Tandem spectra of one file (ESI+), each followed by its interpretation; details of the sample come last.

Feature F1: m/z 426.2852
strong (>30%): 81.0700 [C6H9+] 85.0649 [C5H9O+] 93.0700 [C7H9+] 95.0492 [C6H7O+] 95.0856 [C7H11+] 99.0441 [C5H7O2+] 107.0856 [C8H11+] 109.0649 [C7H9O+] 111.0805 [C7H11O+] 119.0856 [C9H11+] 121.1013 123.0805 133.1013 149.0963 151.1118 [C10H15O+] 153.0911 154.1227 [C9H16NO+] 165.0913 167.1068 172.1334 [C9H18NO2+] 183.1019 [C10H15O3+] 359.2239
Which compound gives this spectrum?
The ion is C23H40NO6+. (p = 0.98). RT 597 s.

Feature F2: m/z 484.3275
strong (>30%): 85.0650 [C5H9O+] 93.0700 [C7H9+] 95.0492 [C6H7O+] 95.0856 [C7H11+] 99.0442 [C5H7O2+] 107.0856 [C8H11+] 109.0649 [C7H9O+] 111.0805 [C7H11O+] 121.1013 123.0806 125.0962 127.0755 133.1013 149.0963 151.1119 [C10H15O+] 153.0912 165.0912 167.1068 183.1019 [C10H15O3+] 223.1324 [C13H19O3+] 267.1594 [C15H23O4+] 417.2669
What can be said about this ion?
C26H46NO7+; most likely C26H42O7 as [M+NH4]+. No structure assigned. (p = 0.94). RT 598 s.

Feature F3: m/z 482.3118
strong (>30%): 85.0649 [C5H9O+] 93.0700 [C7H9+] 95.0492 [C6H7O+] 95.0856 [C7H11+] 99.0441 [C5H7O2+] 107.0856 [C8H11+] 109.0649 [C7H9O+] 111.0805 [C7H11O+] 119.0856 [C9H11+] 121.1013 123.0805 125.0962 133.1012 135.0805 145.1012 149.0963 151.1119 [C10H15O+] 153.0911 165.0911 167.1068 183.1018 [C10H15O3+] 251.1279 [C14H19O4+]
Which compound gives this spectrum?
C26H44NO7+; most likely C26H40O7 as [M+NH4]+. No structure assigned. (p = 0.92). RT 598 s.

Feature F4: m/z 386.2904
strong (>30%): 125.0961 301.2163 [C20H29O2+ loss of CH11NO3] 319.2269 [C20H31O3+ loss of CH9NO2] 337.2375 [C20H33O4+ loss of CH7NO]
medium (5-30%): 85.0649 [C5H9O+] 93.0699 [C7H9+] 95.0855 [C7H11+] 107.0855 [C8H11+] 111.0804 [C7H11O+] 121.1012 123.0804 133.1012 149.0962 151.1118 [C10H15O+] 159.1169 [C12H15+] 169.1224 [C10H17O2+] 173.1326 [C13H17+] 179.1067 [C11H15O2+] 191.1431 [C13H19O+] 207.1380 [C13H19O2+] 209.1533 [C13H21O2+] 283.2058 [C20H27O+]
What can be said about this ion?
The ion is C21H40NO5+. (p = 0.99). RT 601 s.

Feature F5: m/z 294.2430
strong (>30%): 81.0701 [C6H9+] 93.0699 [C7H9+] 95.0856 [C7H11+] 99.0805 [C6H11O+] 119.0856 [C9H11+] 135.1169 [C10H15+] 145.1012 151.1118 [C10H15O+] 161.1326 [C12H17+] 163.1118 [C11H15O+] 179.1431 [C12H19O+] 196.1697 [C12H22NO+ loss of C6H10O] 259.2058 [C18H27O+ loss of H2O + NH3] 277.2162 [C18H29O2+ loss of NH3]
medium (5-30%): 79.0545 [C6H7+] 91.0543 [C7H7+] 105.0700 [C8H9+] 107.0856 [C8H11+] 121.1012 133.1012 241.1953 [C18H25+ loss of 2 H2O + NH3] 294.2442 [C18H32NO2+ precursor]
Best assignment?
The ion is C18H32NO2+. (p = 0.99). RT 603 s.

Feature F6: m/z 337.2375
strong (>30%): 81.0701 [C6H9+] 85.0650 [C5H9O+] 93.0700 [C7H9+] 95.0856 [C7H11+] 99.0441 [C5H7O2+] 107.0856 [C8H11+] 109.0649 [C7H9O+] 111.0805 [C7H11O+] 119.0856 [C9H11+] 121.1012 123.0805 125.0962 133.1013 135.1169 [C10H15+] 141.0911 [C8H13O2+] 145.1013 147.1169 [C11H15+] 151.1119 [C10H15O+] 159.1170 [C12H15+] 173.1326 [C13H17+] 301.2161 [C20H29O2+ loss of 2 H2O] 319.2273 [C20H31O3+ loss of H2O]
What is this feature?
The ion is C20H33O4+. (p = 1.00). RT 603 s.

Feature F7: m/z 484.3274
strong (>30%): 85.0650 [C5H9O+] 93.0700 [C7H9+] 95.0492 [C6H7O+] 95.0856 [C7H11+] 99.0441 [C5H7O2+] 107.0856 [C8H11+] 109.0649 [C7H9O+] 111.0805 [C7H11O+] 121.1012 123.0805 125.0962 133.1012 149.0963 151.1119 [C10H15O+] 165.0912 167.1069 183.1019 [C10H15O3+] 205.1226 [C13H17O2+] 207.1380 [C13H19O2+] 223.1326 [C13H19O3+] 399.2548 417.2664
What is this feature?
C26H46NO7+; most likely C26H42O7 as [M+NH4]+. No structure assigned. (p = 0.94). RT 604 s.

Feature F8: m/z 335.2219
strong (>30%): 81.0701 [C6H9+] 85.0650 93.0700 [C7H9+] 95.0856 [C7H11+] 99.0442 105.0700 [C8H9+] 107.0856 [C8H11+] 109.0649 [C7H9O+] 111.0806 [C7H11O+] 119.0856 [C9H11+] 121.1013 123.0805 125.0962 133.1013 145.1013 149.0962 151.1119 [C10H15O+] 159.1170 [C12H15+] 173.1326 [C13H17+] 299.2008 [C20H27O2+ loss of 2 H2O] 317.2119 [C20H29O3+ loss of H2O] 335.2204 [C20H31O4+ precursor]
Identity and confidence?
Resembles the [M+H-2H2O]+ spectrum of FA 18:2;O3 (m/z 293.2111); the precursor differs by +C2H2O. That gives C20H31O4+. Treat the relationship as a lead only. RT 604 s.

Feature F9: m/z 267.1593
strong (>30%): 149.0598 [C9H9O2+]
medium (5-30%): 105.0336 [C7H5O+] 209.1172 [C12H17O3+ loss of C3H6O] 249.1499
weak (<5%): 95.0492 99.0441 121.1012 139.0754 191.1066 231.1383
Identity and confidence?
The ion is C15H23O4+. Class: Benzene and substituted derivatives. (p = 1.00). RT 605 s.

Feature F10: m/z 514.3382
strong (>30%): 89.0598 133.0861 183.1019 [C10H15O3+]
medium (5-30%): 85.0649 [C5H9O+] 85.1013 [C6H13+] 93.0700 [C7H9+] 95.0492 [C6H7O+] 95.0856 [C7H11+] 99.0441 [C5H7O2+] 107.0856 [C8H11+] 109.0649 [C7H9O+] 111.0805 [C7H11O+] 121.1013 123.0805 125.0963 149.0963 151.1119 [C10H15O+] 153.0912 165.0912 167.1069 307.1910 [C18H27O4+] 325.2014 [C18H29O5+]
Identity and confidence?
C27H48NO8+; most likely C27H44O8 as [M+NH4]+. No structure assigned. (p = 0.95). RT 605 s.

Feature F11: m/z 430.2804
strong (>30%): 85.0650 [C5H9O+] 107.0856 [C8H11+] 167.1068 241.1435 [C13H21O4+]
medium (5-30%): 93.0700 [C7H9+] 95.0492 [C6H7O+] 95.0856 [C7H11+] 99.0442 [C5H7O2+] 109.0649 [C7H9O+] 111.0806 [C7H11O+] 121.1013 123.0805 125.0962 127.0755 133.1013 149.0600 [C9H9O2+] 149.0963 183.1019 [C10H15O3+] 199.1328 [C11H19O3+] 211.1325 [C12H19O3+] 223.1330 [C13H19O3+] 349.2014 [C20H29O5+ loss of C2H11NO2]
What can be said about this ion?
The ion is C22H40NO7+. (p = 0.91). RT 606 s.

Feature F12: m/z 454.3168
strong (>30%): 93.0700 [C7H9+] 95.0856 [C7H11+] 99.0441 [C5H7O2+] 101.0598 [C5H9O2+] 107.0856 [C8H11+] 109.0649 [C7H9O+] 111.0805 [C7H11O+] 121.1012 123.0805 125.0962 133.1013 147.1169 [C11H15+] 165.0912 167.1068 183.1018 [C10H15O3+] 205.1224 [C13H17O2+] 223.1328 [C13H19O3+] 291.1957 [C18H27O3+] 309.2067 [C18H29O4+] 383.2588 [C25H35O3+ loss of H9NO3] 401.2696 [C25H37O4+ loss of 2 H2O + NH3] 419.2809 [C25H39O5+ loss of H2O + NH3]
What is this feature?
Ion formula probably C25H44NO6+. (p = 0.88). RT 606 s.

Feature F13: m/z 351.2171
strong (>30%): 99.0442 [C5H7O2+] 109.0649 [C7H9O+] 151.1119 [C10H15O+] 205.1225 [C13H17O2+] 223.1330 [C13H19O3+] 333.2065 [C20H29O4+ loss of H2O]
medium (5-30%): 81.0701 [C6H9+] 85.0650 [C5H9O+] 93.0700 [C7H9+] 95.0492 [C6H7O+] 95.0856 [C7H11+] 107.0857 [C8H11+] 111.0806 [C7H11O+] 119.0857 [C9H11+] 121.1013 123.0805 125.0962 133.1013 145.1012 159.1171 [C12H15+] 163.1119 [C11H15O+] 315.1950 [C20H27O3+ loss of 2 H2O]
Identity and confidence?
The ion is C20H31O5+. (p = 1.00). RT 608 s.

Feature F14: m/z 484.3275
strong (>30%): 199.1329 [C11H19O3+]
medium (5-30%): 85.0649 [C5H9O+] 93.0700 [C7H9+] 95.0856 [C7H11+] 99.0441 [C5H7O2+] 107.0856 [C8H11+] 109.0649 [C7H9O+] 109.1013 [C8H13+] 111.0805 [C7H11O+] 121.1012 123.0805 125.0962 151.1119 [C10H15O+] 165.0911 167.1069 175.1118 [C12H15O+] 183.1019 [C10H15O3+] 193.1224 [C12H17O2+] 205.1224 [C13H17O2+] 223.1326 [C13H19O3+] 417.2650 [C25H37O5+ loss of CH9NO2] 435.2763
What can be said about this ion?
C26H46NO7+; most likely C26H42O7 as [M+NH4]+. No structure assigned. (p = 0.92). RT 610 s.

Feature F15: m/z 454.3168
strong (>30%): 81.0700 [C6H9+] 85.0650 [C5H9O+] 93.0699 [C7H9+] 95.0856 [C7H11+] 99.0441 [C5H7O2+] 107.0856 [C8H11+] 109.0649 [C7H9O+] 111.0805 [C7H11O+] 121.1012 123.0805 125.0962 133.1012 147.1170 [C11H15+] 151.1118 [C10H15O+] 167.1068 175.1118 [C12H15O+] 183.1019 [C10H15O3+] 191.1431 [C13H19O+] 215.1433 [C15H19O+] 233.1538 [C15H21O2+] 401.2703 [C25H37O4+ loss of 2 H2O + NH3] 419.2823
Which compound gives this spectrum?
The ion is C25H44NO6+. (p = 0.97). RT 614 s.

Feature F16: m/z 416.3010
strong (>30%): 85.0650 [C5H9O+] 153.0912 299.2008 [C20H27O2+] 317.2115 [C20H29O3+ loss of C2H13NO3] 335.2220 [C20H31O4+ loss of C2H11NO2]
medium (5-30%): 81.0701 [C6H9+] 93.0699 [C7H9+] 95.0856 [C7H11+] 99.0441 [C5H7O2+] 107.0856 [C8H11+] 109.0648 [C7H9O+] 111.0805 [C7H11O+] 113.0598 [C6H9O2+] 121.1014 123.0805 127.0755 133.1012 135.0806 167.1068 171.1165 [C13H15+] 183.1012 [C10H15O3+] 189.1276 [C13H17O+]
What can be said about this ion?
C22H42NO6+; most likely C22H38O6 as [M+NH4]+. No structure assigned. (p = 0.96). RT 615 s.

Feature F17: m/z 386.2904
strong (>30%): 151.1118 [C10H15O+] 209.1535 [C13H21O2+] 301.2164 [C20H29O2+ loss of CH11NO3] 319.2270 [C20H31O3+ loss of CH9NO2] 337.2375 [C20H33O4+ loss of CH7NO]
medium (5-30%): 81.0701 [C6H9+] 85.0649 [C5H9O+] 93.0699 [C7H9+] 95.0856 [C7H11+] 107.0855 [C8H11+] 121.0648 121.1012 123.0804 125.0961 133.1012 159.1169 [C12H15+] 173.1326 [C13H17+] 179.1067 [C11H15O2+] 191.1430 [C13H19O+] 265.1954 283.2058 [C20H27O+] 293.2113 [C18H29O3+ loss of C3H11NO2]
Identity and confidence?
The ion is C21H40NO5+. (p = 0.99). RT 615 s.

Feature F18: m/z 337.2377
strong (>30%): 81.0701 [C6H9+] 85.0649 93.0700 [C7H9+] 95.0856 [C7H11+] 105.0699 [C8H9+] 107.0856 [C8H11+] 109.0648 [C7H9O+] 109.1012 [C8H13+] 111.0805 [C7H11O+] 119.0856 [C9H11+] 121.0649 121.1012 123.0805 125.0962 133.1012 145.1012 147.1170 [C11H15+] 151.1119 [C10H15O+] 159.1170 [C12H15+] 173.1326 [C13H17+] 301.2159 [C20H29O2+ loss of 2 H2O] 319.2277 [C20H31O3+ loss of H2O]
Best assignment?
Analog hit: FA 18:2;O3 | [M+H-2H2O]+ | delta +44.0262 | +C2H4O. That gives C20H33O4+. Treat the relationship as a lead only. Possibly an in-source product of F17. RT 616 s.

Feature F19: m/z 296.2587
strong (>30%): 81.0701 [C6H9+] 95.0856 [C7H11+] 109.1013 [C8H13+] 127.1118 [C8H15O+] 135.1169 [C10H15+] 169.1225 [C10H17O2+] 279.2322 [C18H31O2+ loss of NH3]
medium (5-30%): 79.0545 [C6H7+] 83.0857 [C6H11+] 93.0700 [C7H9+] 107.0856 [C8H11+] 119.0857 [C9H11+] 121.1013 123.1169 [C9H15+] 133.1013 137.0963 137.1326 [C10H17+] 153.1275 [C10H17O+] 170.1541 [C10H20NO+] 243.2111 [C18H27+ loss of 2 H2O + NH3] 261.2216 [C18H29O+ loss of H2O + NH3] 296.2626
Which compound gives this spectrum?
The ion is C18H34NO2+. (p = 0.98). RT 617 s.

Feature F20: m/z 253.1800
strong (>30%): 81.0701 [C6H9+] 85.0649 [C5H9O+] 93.0700 [C7H9+] 95.0856 [C7H11+] 105.0700 [C8H9+] 107.0856 [C8H11+] 109.0649 [C7H9O+] 109.1013 [C8H13+] 119.0857 [C9H11+] 121.1012 123.0804 125.0962 133.1013 147.0805 159.1170 [C12H15+ loss of C3H10O3] 161.1327 [C12H17+ loss of C3H8O3] 193.1588 [C13H21O+ loss of C2H4O2] 203.1432 [C14H19O+ loss of CH6O2] 217.1589 [C15H21O+ loss of 2 H2O] 221.1538 [C14H21O2+ loss of CH4O] 235.1693 [C15H23O2+ loss of H2O] 253.1801 [C15H25O3+ precursor]
Identity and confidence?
The ion is C15H25O3+. (p = 1.00). RT 618 s.

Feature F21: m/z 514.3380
strong (>30%): 85.0650 [C5H9O+] 151.1119 [C10H15O+] 169.1225 [C10H17O2+] 251.1645 [C15H23O3+]
medium (5-30%): 93.0700 [C7H9+] 95.0492 [C6H7O+] 95.0856 [C7H11+] 99.0442 [C5H7O2+] 107.0857 [C8H11+] 109.0649 [C7H9O+] 111.0805 [C7H11O+] 121.1013 123.0806 125.0962 133.1013 149.0963 165.0913 167.1069 183.1019 [C10H15O3+] 233.1540 [C15H21O2+] 415.2486 [C25H35O5+ loss of C2H13NO3] 433.2591 [C25H37O6+ loss of C2H11NO2]
What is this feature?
C27H48NO8+; most likely C27H44O8 as [M+NH4]+. No structure assigned. (p = 0.97). RT 627 s.

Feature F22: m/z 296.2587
strong (>30%): 81.0701 [C6H9+] 83.0857 [C6H11+] 93.0700 [C7H9+] 95.0856 [C7H11+] 107.0856 [C8H11+] 109.1013 [C8H13+] 121.1013 135.1169 [C10H15+] 153.1276 [C10H17O+] 233.2268 [C17H29+ loss of CH5NO2] 261.2217 [C18H29O+ loss of H2O + NH3] 279.2321 [C18H31O2+ loss of NH3]
medium (5-30%): 79.0545 [C6H7+] 97.1013 [C7H13+] 119.0858 [C9H11+] 123.1169 [C9H15+] 141.1275 [C9H17O+] 142.1592 [C9H20N+] 147.1171 [C11H15+] 149.1327 [C11H17+] 151.1120 [C10H15O+] 243.2113 [C18H27+ loss of 2 H2O + NH3]
Annotation?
The ion is C18H34NO2+. (p = 1.00). RT 629 s.

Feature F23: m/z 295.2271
strong (>30%): 81.0701 [C6H9+] 85.0286 [C4H5O2+] 85.0649 [C5H9O+] 93.0700 [C7H9+] 95.0856 [C7H11+] 107.0856 [C8H11+] 109.1013 [C8H13+] 121.1012 135.1169 [C10H15+] 149.1327 [C11H17+] 167.0705 [C9H11O3+] 167.1069
medium (5-30%): 109.0648 [C7H9O+] 111.0805 [C7H11O+] 119.0857 [C9H11+] 121.0649 125.0962 133.1012 147.1169 [C11H15+] 173.1327 251.2010 [C16H27O2+ loss of C2H4O] 277.2166 [C18H29O2+ loss of H2O]
Best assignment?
The ion is C18H31O3+. (p = 1.00). RT 629 s.

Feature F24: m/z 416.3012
strong (>30%): 81.0701 [C6H9+] 85.0649 [C5H9O+] 93.0700 [C7H9+] 95.0856 [C7H11+] 99.0441 [C5H7O2+] 107.0856 [C8H11+] 109.1013 [C8H13+] 111.0805 [C7H11O+] 119.0856 [C9H11+] 121.1013 123.0805 125.0598 133.1014 154.1227 [C9H16NO+] 165.0911 183.1020 [C10H15O3+] 209.1537 [C13H21O2+] 248.1648 290.2119 299.2009 [C20H27O2+] 317.2116 [C20H29O3+ loss of C2H13NO3] 335.2219 [C20H31O4+ loss of C2H11NO2]
Identity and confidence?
The ion is C22H42NO6+. (p = 0.99). RT 629 s.

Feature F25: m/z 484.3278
strong (>30%): 81.0701 [C6H9+] 85.0650 [C5H9O+] 93.0701 [C7H9+] 95.0857 [C7H11+] 99.0442 [C5H7O2+] 107.0857 [C8H11+] 109.0650 [C7H9O+] 111.0806 [C7H11O+] 121.1013 123.0806 125.0963 133.1014 149.0963 151.1119 [C10H15O+] 165.0913 167.1069 183.1021 [C10H15O3+] 205.1225 [C13H17O2+] 207.1382 [C13H19O2+] 223.1328 [C13H19O3+] 417.2627 [C25H37O5+ loss of CH9NO2] 435.2753 [C25H39O6+ loss of CH7NO]
Which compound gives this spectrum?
C26H46NO7+; most likely C26H42O7 as [M+NH4]+. No structure assigned. (p = 0.94). RT 630 s.

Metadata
Source given for the study: environmental samples
Mass spectrometer: Q Exactive
Study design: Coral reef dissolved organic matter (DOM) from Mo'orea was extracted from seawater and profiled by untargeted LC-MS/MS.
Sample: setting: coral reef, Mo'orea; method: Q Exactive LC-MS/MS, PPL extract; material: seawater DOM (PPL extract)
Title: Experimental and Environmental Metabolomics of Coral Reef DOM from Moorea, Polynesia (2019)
